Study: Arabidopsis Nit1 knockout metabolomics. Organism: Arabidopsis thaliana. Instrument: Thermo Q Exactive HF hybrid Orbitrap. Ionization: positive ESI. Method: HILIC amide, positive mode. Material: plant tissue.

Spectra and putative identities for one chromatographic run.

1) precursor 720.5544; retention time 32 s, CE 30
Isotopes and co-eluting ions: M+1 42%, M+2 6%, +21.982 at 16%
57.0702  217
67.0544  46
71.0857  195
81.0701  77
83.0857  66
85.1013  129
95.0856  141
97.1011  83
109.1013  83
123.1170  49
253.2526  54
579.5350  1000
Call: Lipid: PE 34:0 (C39H78NO8P, [M+H]+).
Peak assignments: 57.0702 C4H9+; 67.0544 C5H7+; 71.0857 C5H11+; 81.0701 C6H9+; 83.0857 C6H11+; 85.1013 C6H13+; 95.0856 C7H11+; 97.1011 C7H13+; 109.1013 C8H13+; 123.1170 C9H15+; 253.2526 C17H33O+; 579.5350 C37H71O4+ (loss of C2H8NO4P)

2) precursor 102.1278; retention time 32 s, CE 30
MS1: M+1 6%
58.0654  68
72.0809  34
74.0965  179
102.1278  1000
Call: Ion C6H16N+, likely [M+H]+ of C6H15N; structure open. Confidence 0.92.
Structure candidates for C6H15N [M+H]+, most likely first: Triethylamine, CCN(CC)CC (45%); none of these (55%)
Peak assignments: 58.0654 C3H8N+ (loss of C3H8); 72.0809 C4H10N+ (loss of C2H6); 74.0965 C4H12N+ (loss of C2H4); 102.1278 precursor

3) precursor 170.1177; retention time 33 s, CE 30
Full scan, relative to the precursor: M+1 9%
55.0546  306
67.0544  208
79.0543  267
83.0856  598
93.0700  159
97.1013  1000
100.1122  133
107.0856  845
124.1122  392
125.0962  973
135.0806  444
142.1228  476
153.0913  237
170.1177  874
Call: Composition C9H16NO2+; not identified further. Confidence 1.00.
Peak assignments: 55.0546 C4H7+ (loss of C5H9NO2); 67.0544 C5H7+ (loss of C4H9NO2); 79.0543 C6H7+ (loss of C3H9NO2); 83.0856 C6H11+ (loss of C3H5NO2); 93.0700 C7H9+ (loss of C2H7NO2); 97.1013 C7H13+ (loss of C2H3NO2); 100.1122 C6H14N+ (loss of C3H2O2); 107.0856 C8H11+ (loss of CH5NO2); 124.1122 C8H14N+ (loss of CH2O2); 125.0962 C8H13O+ (loss of CH3NO); 135.0806 C9H11O+ (loss of H2O + NH3); 142.1228 C8H16NO+ (loss of CO); 153.0913 C9H13O2+ (loss of NH3); 170.1177 precursor

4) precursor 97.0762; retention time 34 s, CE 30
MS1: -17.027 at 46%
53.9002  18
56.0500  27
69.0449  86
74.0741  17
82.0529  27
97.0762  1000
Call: Composition C5H9N2+; not identified further. Confidence 0.99.
Peak assignments: 56.0500 C3H6N+ (loss of C2H3N); 69.0449 C3H5N2+ (loss of C2H4); 97.0762 precursor

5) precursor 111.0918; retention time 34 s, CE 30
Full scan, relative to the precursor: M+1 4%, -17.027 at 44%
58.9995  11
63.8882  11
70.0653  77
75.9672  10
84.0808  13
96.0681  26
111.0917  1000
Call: Composition C6H11N2+; not identified further. Confidence 1.00.
Peak assignments: 70.0653 C4H8N+ (loss of C2H3N); 84.0808 C5H10N+ (loss of HCN); 111.0917 precursor

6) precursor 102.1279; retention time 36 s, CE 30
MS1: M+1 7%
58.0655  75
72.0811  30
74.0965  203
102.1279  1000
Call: Ion C6H16N+, likely [M+H]+ of C6H15N; structure open. Class: Organonitrogen compounds. Confidence 0.92.
Structure candidates for C6H15N [M+H]+, most likely first: Triethylamine, CCN(CC)CC (45%); none of these (55%)
Peak assignments: 58.0655 C3H8N+ (loss of C3H8); 72.0811 C4H10N+ (loss of C2H6); 74.0965 C4H12N+ (loss of C2H4); 102.1279 precursor

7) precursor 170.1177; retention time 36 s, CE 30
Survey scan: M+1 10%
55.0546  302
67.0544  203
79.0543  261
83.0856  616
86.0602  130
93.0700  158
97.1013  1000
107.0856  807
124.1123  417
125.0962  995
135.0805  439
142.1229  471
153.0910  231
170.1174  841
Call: Composition C9H16NO2+; not identified further. Confidence 1.00.
Peak assignments: 55.0546 C4H7+ (loss of C5H9NO2); 67.0544 C5H7+ (loss of C4H9NO2); 79.0543 C6H7+ (loss of C3H9NO2); 83.0856 C6H11+ (loss of C3H5NO2); 86.0602 C4H8NO+ (loss of C5H8O); 93.0700 C7H9+ (loss of C2H7NO2); 97.1013 C7H13+ (loss of C2H3NO2); 107.0856 C8H11+ (loss of CH5NO2); 124.1123 C8H14N+ (loss of CH2O2); 125.0962 C8H13O+ (loss of CH3NO); 135.0805 C9H11O+ (loss of H2O + NH3); 142.1229 C8H16NO+ (loss of CO); 153.0910 C9H13O2+ (loss of NH3); 170.1174 precursor

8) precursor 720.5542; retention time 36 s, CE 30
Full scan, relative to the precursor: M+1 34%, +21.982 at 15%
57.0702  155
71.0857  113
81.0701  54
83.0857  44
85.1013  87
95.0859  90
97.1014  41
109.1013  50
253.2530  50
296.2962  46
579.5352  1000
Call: phosphatidylethanolamine; PE 34:0; C39H78NO8P; [M+H]+. Only the total of carbons and double bonds is known.
Peak assignments: 57.0702 C4H9+; 71.0857 C5H11+; 81.0701 C6H9+; 83.0857 C6H11+; 85.1013 C6H13+; 95.0859 C7H11+; 97.1014 C7H13+; 109.1013 C8H13+; 253.2530 C17H33O+; 579.5352 C37H71O4+ (loss of C2H8NO4P)

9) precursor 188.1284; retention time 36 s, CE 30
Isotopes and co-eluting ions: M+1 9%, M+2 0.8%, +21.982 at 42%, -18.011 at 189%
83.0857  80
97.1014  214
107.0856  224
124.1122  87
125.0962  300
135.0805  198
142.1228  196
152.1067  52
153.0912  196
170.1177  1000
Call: Ion C9H18NO3+, likely [M+H]+ of C9H17NO3; structure open. Class: Fatty Acyls. Confidence 0.98.
Structure candidates for C9H17NO3 [M+H]+, most likely first: 9-amino-9-oxononanoic acid, NC(=O)CCCCCCCC(=O)O (35%); 8-amino-7-oxononanoic acid, CC(N)C(=O)CCCCCC(=O)O (7%); 8-amino-2-methyl-8-oxooctanoic acid, CC(CCCCCC(N)=O)C(=O)O (5%); none of these (53%)
Peak assignments: 83.0857 C6H11+ (loss of C3H7NO3); 97.1014 C7H13+ (loss of C2H5NO3); 107.0856 C8H11+ (loss of CH7NO3); 124.1122 C8H14N+ (loss of CH2O2 + H2O); 125.0962 C8H13O+ (loss of CH5NO2); 135.0805 C9H11O+ (loss of 2 H2O + NH3); 142.1228 C8H16NO+ (loss of CH2O2); 152.1067 C9H14NO+ (loss of 2 H2O); 153.0912 C9H13O2+ (loss of H2O + NH3); 170.1177 C9H16NO2+ (loss of H2O)

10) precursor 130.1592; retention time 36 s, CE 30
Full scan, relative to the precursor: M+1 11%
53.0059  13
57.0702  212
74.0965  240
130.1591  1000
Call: Composition C8H20N+; not identified further. Class: Organonitrogen compounds. Confidence 1.00.
Peak assignments: 57.0702 C4H9+ (loss of C4H11N); 74.0965 C4H12N+ (loss of C4H8); 130.1591 precursor

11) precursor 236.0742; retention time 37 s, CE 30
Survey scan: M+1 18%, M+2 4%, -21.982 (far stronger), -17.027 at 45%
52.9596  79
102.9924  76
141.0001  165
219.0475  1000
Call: Composition C12H14NO2S+; not identified further. Confidence 0.95.
Peak assignments: 141.0001 C6H5O2S+ (loss of C6H9N); 219.0475 C12H11O2S+ (loss of NH3)

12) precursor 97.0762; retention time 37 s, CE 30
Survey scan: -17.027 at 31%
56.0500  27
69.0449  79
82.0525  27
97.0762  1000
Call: Composition C5H9N2+; not identified further. Confidence 1.00.
Peak assignments: 56.0500 C3H6N+ (loss of C2H3N); 69.0449 C3H5N2+ (loss of C2H4); 97.0762 precursor

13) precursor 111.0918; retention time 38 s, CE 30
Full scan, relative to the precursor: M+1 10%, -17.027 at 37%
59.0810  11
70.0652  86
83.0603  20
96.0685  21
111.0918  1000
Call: Composition C6H11N2+; not identified further. Confidence 0.99.
Peak assignments: 70.0652 C4H8N+ (loss of C2H3N); 83.0603 C4H7N2+ (loss of C2H4); 111.0918 precursor

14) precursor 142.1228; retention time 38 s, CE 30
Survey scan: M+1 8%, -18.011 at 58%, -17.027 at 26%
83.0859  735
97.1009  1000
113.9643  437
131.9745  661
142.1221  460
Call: Composition C8H16NO+; not identified further. Confidence 0.99.
Peak assignments: 83.0859 C6H11+ (loss of C2H5NO); 97.1009 C7H13+ (loss of CH3NO); 142.1221 precursor

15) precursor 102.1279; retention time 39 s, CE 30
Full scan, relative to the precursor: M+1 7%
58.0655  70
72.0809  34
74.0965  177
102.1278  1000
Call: Ion C6H16N+, likely [M+H]+ of C6H15N; structure open. Class: Organonitrogen compounds. Confidence 0.92.
Structure candidates for C6H15N [M+H]+, most likely first: Triethylamine, CCN(CC)CC (45%); none of these (55%)
Peak assignments: 58.0655 C3H8N+ (loss of C3H8); 72.0809 C4H10N+ (loss of C2H6); 74.0965 C4H12N+ (loss of C2H4); 102.1278 precursor

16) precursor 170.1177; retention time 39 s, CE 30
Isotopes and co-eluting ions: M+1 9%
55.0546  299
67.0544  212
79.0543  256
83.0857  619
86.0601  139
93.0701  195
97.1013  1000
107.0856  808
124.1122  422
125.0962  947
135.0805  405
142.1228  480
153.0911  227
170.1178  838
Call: Composition C9H16NO2+; not identified further. Confidence 1.00.
Peak assignments: 55.0546 C4H7+ (loss of C5H9NO2); 67.0544 C5H7+ (loss of C4H9NO2); 79.0543 C6H7+ (loss of C3H9NO2); 83.0857 C6H11+ (loss of C3H5NO2); 86.0601 C4H8NO+ (loss of C5H8O); 93.0701 C7H9+ (loss of C2H7NO2); 97.1013 C7H13+ (loss of C2H3NO2); 107.0856 C8H11+ (loss of CH5NO2); 124.1122 C8H14N+ (loss of CH2O2); 125.0962 C8H13O+ (loss of CH3NO); 135.0805 C9H11O+ (loss of H2O + NH3); 142.1228 C8H16NO+ (loss of CO); 153.0911 C9H13O2+ (loss of NH3); 170.1178 precursor

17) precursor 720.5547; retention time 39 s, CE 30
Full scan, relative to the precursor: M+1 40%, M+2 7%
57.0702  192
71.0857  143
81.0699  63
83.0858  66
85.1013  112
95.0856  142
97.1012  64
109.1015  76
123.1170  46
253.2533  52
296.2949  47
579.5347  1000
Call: phosphatidylethanolamine; PE 34:0; C39H78NO8P; [M+H]+.
Peak assignments: 57.0702 C4H9+; 71.0857 C5H11+; 81.0699 C6H9+; 83.0858 C6H11+; 85.1013 C6H13+; 95.0856 C7H11+; 97.1012 C7H13+; 109.1015 C8H13+; 123.1170 C9H15+; 253.2533 C17H33O+; 296.2949 C19H38NO+; 579.5347 C37H71O4+ (loss of C2H8NO4P)

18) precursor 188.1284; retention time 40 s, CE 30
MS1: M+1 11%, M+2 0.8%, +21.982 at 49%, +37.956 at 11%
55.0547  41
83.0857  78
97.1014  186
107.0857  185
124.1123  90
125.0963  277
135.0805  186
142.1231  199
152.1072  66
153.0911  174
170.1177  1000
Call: Ion C9H18NO3+, likely [M+H]+ of C9H17NO3; structure open. Class: Fatty Acyls. Confidence 0.98.
Structure candidates for C9H17NO3 [M+H]+, most likely first: 9-amino-9-oxononanoic acid, NC(=O)CCCCCCCC(=O)O (35%); 8-amino-7-oxononanoic acid, CC(N)C(=O)CCCCCC(=O)O (7%); 8-amino-2-methyl-8-oxooctanoic acid, CC(CCCCCC(N)=O)C(=O)O (5%); none of these (53%)
Peak assignments: 55.0547 C4H7+ (loss of C5H11NO3); 83.0857 C6H11+ (loss of C3H7NO3); 97.1014 C7H13+ (loss of C2H5NO3); 107.0857 C8H11+ (loss of CH7NO3); 124.1123 C8H14N+ (loss of CH2O2 + H2O); 125.0963 C8H13O+ (loss of CH5NO2); 135.0805 C9H11O+ (loss of 2 H2O + NH3); 142.1231 C8H16NO+ (loss of CH2O2); 152.1072 C9H14NO+ (loss of 2 H2O); 153.0911 C9H13O2+ (loss of H2O + NH3); 170.1177 C9H16NO2+ (loss of H2O)

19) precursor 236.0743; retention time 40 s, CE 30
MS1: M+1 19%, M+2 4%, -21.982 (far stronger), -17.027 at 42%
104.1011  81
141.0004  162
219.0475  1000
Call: Composition C12H14NO2S+; not identified further. Confidence 1.00.
Peak assignments: 141.0004 C6H5O2S+ (loss of C6H9N); 219.0475 C12H11O2S+ (loss of NH3)

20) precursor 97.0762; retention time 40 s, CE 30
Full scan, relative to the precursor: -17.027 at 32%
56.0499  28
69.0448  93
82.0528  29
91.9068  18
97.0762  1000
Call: Composition C5H9N2+; not identified further. Confidence 1.00.
Structure candidates, most likely first: 2-ethyl-1H-imidazole, CCc1ncc[nH]1 as [M+H]+ (25%); 1,3-dimethylimidazolium, Cn1cc[n+](C)c1 as [M]+ (6%); none of these (69%)
Peak assignments: 56.0499 C3H6N+ (loss of C2H3N); 69.0448 C3H5N2+ (loss of C2H4); 97.0762 precursor

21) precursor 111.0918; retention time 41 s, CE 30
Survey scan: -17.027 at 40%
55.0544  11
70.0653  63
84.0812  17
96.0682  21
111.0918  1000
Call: Composition C6H11N2+; not identified further. Confidence 1.00.
Peak assignments: 55.0544 C4H7+ (loss of C2H4N2); 70.0653 C4H8N+ (loss of C2H3N); 84.0812 C5H10N+ (loss of HCN); 111.0918 precursor

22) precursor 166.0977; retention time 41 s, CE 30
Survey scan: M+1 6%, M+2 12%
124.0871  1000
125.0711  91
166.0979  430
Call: Ion C8H12N3O+, likely [M+H]+ of C8H11N3O; structure open. Confidence 0.90.
Peak assignments: 124.0871 C6H10N3+ (loss of C2H2O); 125.0711 C6H9N2O+ (loss of C2H3N); 166.0979 precursor

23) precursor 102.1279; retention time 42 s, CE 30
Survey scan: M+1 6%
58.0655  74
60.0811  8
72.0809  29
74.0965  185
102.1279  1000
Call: Ion C6H16N+, likely [M+H]+ of C6H15N; structure open. Class: Organonitrogen compounds. Confidence 0.92.
Structure candidates for C6H15N [M+H]+, most likely first: Triethylamine, CCN(CC)CC (45%); none of these (55%)
Peak assignments: 58.0655 C3H8N+ (loss of C3H8); 60.0811 C3H10N+ (loss of C3H6); 72.0809 C4H10N+ (loss of C2H6); 74.0965 C4H12N+ (loss of C2H4); 102.1279 precursor

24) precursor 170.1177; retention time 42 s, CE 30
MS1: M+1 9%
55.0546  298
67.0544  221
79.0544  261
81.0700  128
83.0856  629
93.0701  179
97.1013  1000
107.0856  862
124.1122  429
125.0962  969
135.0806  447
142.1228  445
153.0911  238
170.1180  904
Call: Composition C9H16NO2+; not identified further. Confidence 1.00.
Peak assignments: 55.0546 C4H7+ (loss of C5H9NO2); 67.0544 C5H7+ (loss of C4H9NO2); 79.0544 C6H7+ (loss of C3H9NO2); 81.0700 C6H9+ (loss of C3H7NO2); 83.0856 C6H11+ (loss of C3H5NO2); 93.0701 C7H9+ (loss of C2H7NO2); 97.1013 C7H13+ (loss of C2H3NO2); 107.0856 C8H11+ (loss of CH5NO2); 124.1122 C8H14N+ (loss of CH2O2); 125.0962 C8H13O+ (loss of CH3NO); 135.0806 C9H11O+ (loss of H2O + NH3); 142.1228 C8H16NO+ (loss of CO); 153.0911 C9H13O2+ (loss of NH3); 170.1180 precursor

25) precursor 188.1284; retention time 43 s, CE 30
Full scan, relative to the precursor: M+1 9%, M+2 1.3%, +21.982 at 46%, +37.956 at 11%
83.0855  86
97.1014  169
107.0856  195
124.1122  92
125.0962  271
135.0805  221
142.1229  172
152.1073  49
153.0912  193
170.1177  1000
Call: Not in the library, but it fragments like Azelaic acid (O=C(O)CCCCCCCC(=O)O) offset by -0.9840 = +HN -O. So [M+H]+ of C9H17NO3. Reads as O replaced by NH (such as acid to amide). Treat the relationship as a lead only.
Peak assignments: 83.0855 C6H11+ (loss of C3H7NO3); 97.1014 C7H13+ (loss of C2H5NO3); 107.0856 C8H11+ (loss of CH7NO3); 124.1122 C8H14N+ (loss of CH2O2 + H2O); 125.0962 C8H13O+ (loss of CH5NO2); 135.0805 C9H11O+ (loss of 2 H2O + NH3); 142.1229 C8H16NO+ (loss of CH2O2); 152.1073 C9H14NO+ (loss of 2 H2O); 153.0912 C9H13O2+ (loss of H2O + NH3); 170.1177 C9H16NO2+ (loss of H2O)

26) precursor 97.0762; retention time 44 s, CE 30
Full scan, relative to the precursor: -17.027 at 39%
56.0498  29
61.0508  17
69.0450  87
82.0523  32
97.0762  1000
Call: Composition C5H9N2+; not identified further. Confidence 1.00.
Peak assignments: 56.0498 C3H6N+ (loss of C2H3N); 69.0450 C3H5N2+ (loss of C2H4); 97.0762 precursor

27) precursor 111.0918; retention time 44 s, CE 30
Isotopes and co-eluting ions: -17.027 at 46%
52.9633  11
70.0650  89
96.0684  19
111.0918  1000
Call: Composition C6H11N2+; not identified further. Confidence 0.99.
Peak assignments: 70.0650 C4H8N+ (loss of C2H3N); 111.0918 precursor

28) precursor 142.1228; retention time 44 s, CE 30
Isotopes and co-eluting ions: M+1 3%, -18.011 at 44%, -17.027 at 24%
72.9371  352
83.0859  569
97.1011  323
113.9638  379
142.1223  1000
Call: Composition C8H16NO+; not identified further. Confidence 0.99.
Peak assignments: 83.0859 C6H11+ (loss of C2H5NO); 97.1011 C7H13+ (loss of CH3NO); 142.1223 precursor

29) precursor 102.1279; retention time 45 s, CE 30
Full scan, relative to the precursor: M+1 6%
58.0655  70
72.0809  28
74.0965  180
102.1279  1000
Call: Ion C6H16N+, likely [M+H]+ of C6H15N; structure open. Class: Organonitrogen compounds. Confidence 0.92.
Structure candidates for C6H15N [M+H]+, most likely first: Triethylamine, CCN(CC)CC (45%); none of these (55%)
Peak assignments: 58.0655 C3H8N+ (loss of C3H8); 72.0809 C4H10N+ (loss of C2H6); 74.0965 C4H12N+ (loss of C2H4); 102.1279 precursor

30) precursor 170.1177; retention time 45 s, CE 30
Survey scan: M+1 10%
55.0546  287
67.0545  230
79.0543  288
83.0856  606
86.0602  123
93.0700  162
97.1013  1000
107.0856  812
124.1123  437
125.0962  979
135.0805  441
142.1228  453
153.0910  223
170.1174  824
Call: Composition C9H16NO2+; not identified further. Confidence 1.00.
Peak assignments: 55.0546 C4H7+ (loss of C5H9NO2); 67.0545 C5H7+ (loss of C4H9NO2); 79.0543 C6H7+ (loss of C3H9NO2); 83.0856 C6H11+ (loss of C3H5NO2); 86.0602 C4H8NO+ (loss of C5H8O); 93.0700 C7H9+ (loss of C2H7NO2); 97.1013 C7H13+ (loss of C2H3NO2); 107.0856 C8H11+ (loss of CH5NO2); 124.1123 C8H14N+ (loss of CH2O2); 125.0962 C8H13O+ (loss of CH3NO); 135.0805 C9H11O+ (loss of H2O + NH3); 142.1228 C8H16NO+ (loss of CO); 153.0910 C9H13O2+ (loss of NH3); 170.1174 precursor

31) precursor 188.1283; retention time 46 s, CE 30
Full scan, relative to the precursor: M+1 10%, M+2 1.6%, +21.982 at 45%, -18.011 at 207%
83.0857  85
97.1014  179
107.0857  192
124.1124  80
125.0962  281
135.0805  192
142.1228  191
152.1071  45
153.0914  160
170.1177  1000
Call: Ion C9H18NO3+, likely [M+H]+ of C9H17NO3; structure open. Class: Fatty Acyls. Confidence 0.98.
Structure candidates for C9H17NO3 [M+H]+, most likely first: 9-amino-9-oxononanoic acid, NC(=O)CCCCCCCC(=O)O (35%); 8-amino-7-oxononanoic acid, CC(N)C(=O)CCCCCC(=O)O (7%); 8-amino-2-methyl-8-oxooctanoic acid, CC(CCCCCC(N)=O)C(=O)O (5%); none of these (53%)
Peak assignments: 83.0857 C6H11+ (loss of C3H7NO3); 97.1014 C7H13+ (loss of C2H5NO3); 107.0857 C8H11+ (loss of CH7NO3); 124.1124 C8H14N+ (loss of CH2O2 + H2O); 125.0962 C8H13O+ (loss of CH5NO2); 135.0805 C9H11O+ (loss of 2 H2O + NH3); 142.1228 C8H16NO+ (loss of CH2O2); 152.1071 C9H14NO+ (loss of 2 H2O); 153.0914 C9H13O2+ (loss of H2O + NH3); 170.1177 C9H16NO2+ (loss of H2O)

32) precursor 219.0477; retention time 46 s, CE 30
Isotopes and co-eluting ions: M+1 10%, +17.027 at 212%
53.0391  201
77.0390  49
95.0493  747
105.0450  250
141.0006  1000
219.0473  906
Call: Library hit: Diphenylsulfone; C12H10O2S; [M+H]+; O=S(=O)(c1ccccc1)c1ccccc1.
Peak assignments: 53.0391 C4H5+ (loss of C8H6O2S); 77.0390 C6H5+ phenyl; 95.0493 C6H7O+ (loss of C6H4OS); 141.0006 C6H5O2S+ (loss of C6H6); 219.0473 precursor

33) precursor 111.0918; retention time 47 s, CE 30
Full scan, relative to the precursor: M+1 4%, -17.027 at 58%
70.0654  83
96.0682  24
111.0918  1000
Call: Composition C6H11N2+; not identified further. Confidence 0.99.
Peak assignments: 70.0654 C4H8N+ (loss of C2H3N); 111.0918 precursor
